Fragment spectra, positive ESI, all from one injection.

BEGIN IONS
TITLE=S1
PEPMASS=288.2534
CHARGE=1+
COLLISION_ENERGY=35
288.255 100 C16H34NO3+ (precursor)
270.244 24 C16H32NO2+
69.070 18 C5H9+
88.076 12
57.070 9 C4H9+
111.117 8 C8H15+
112.121 7
70.065 6
55.054 6 C4H7+
144.132 5
65.896 5
70.074 5
195.919 5
98.027 4
END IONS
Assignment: The ion is C16H34NO3+. Estimated probability 1.00. Observed at 494 s.

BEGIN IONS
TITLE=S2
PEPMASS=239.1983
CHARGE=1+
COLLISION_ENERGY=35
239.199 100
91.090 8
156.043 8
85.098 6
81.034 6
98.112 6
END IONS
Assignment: Not annotated. Observed at 494 s.

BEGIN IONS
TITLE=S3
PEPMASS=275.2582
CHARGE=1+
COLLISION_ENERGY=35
59.050 100 C3H7O+
57.070 40 C4H9+
71.086 39 C5H11+
85.102 31 C6H13+
69.070 4
117.091 3
57.034 3
END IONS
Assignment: Ion C16H35O3+, likely [M+H]+ of C16H34O3; structure open. Estimated probability 0.99. Observed at 494 s.
Chance of each structure for C16H34O3 [M+H]+: 1-(1-decoxypropan-2-yloxy)propan-2-ol, CCCCCCCCCCOCC(C)OCC(C)O, p=0.11; CC(C)CCCC(C)CCOCC(C)OCC(C)O (in silico), p=0.08; something else, p=0.81

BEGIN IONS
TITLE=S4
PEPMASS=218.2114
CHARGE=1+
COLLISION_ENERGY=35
218.212 100 C12H28NO2+ (precursor)
57.070 18 C4H9+
59.049 17 C3H7O+
88.076 15
69.070 13 C5H9+
70.065 11
200.201 11 C12H26NO+
76.039 11
185.943 10
142.056 10
103.989 9
70.893 9
END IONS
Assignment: The ion is C12H28NO2+. Likely class: Fatty Acyls. Estimated probability 1.00. Observed at 495 s.

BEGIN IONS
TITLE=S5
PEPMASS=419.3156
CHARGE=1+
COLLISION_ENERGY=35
149.024 100 C8H5O3+
71.086 48 C5H11+
85.102 28 C6H13+
57.070 27 C4H9+
402.360 3
239.933 3
58.999 2
END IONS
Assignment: Best formula C26H42O4 as [M+H]+; not identified further. Observed at 495 s.

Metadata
Organism or sample type: Vibrio cholerae
MS platform: Thermo Fusion Orbitrap
Run details: method: rp pos; material: bacterial cells; strain: N16961 background
Data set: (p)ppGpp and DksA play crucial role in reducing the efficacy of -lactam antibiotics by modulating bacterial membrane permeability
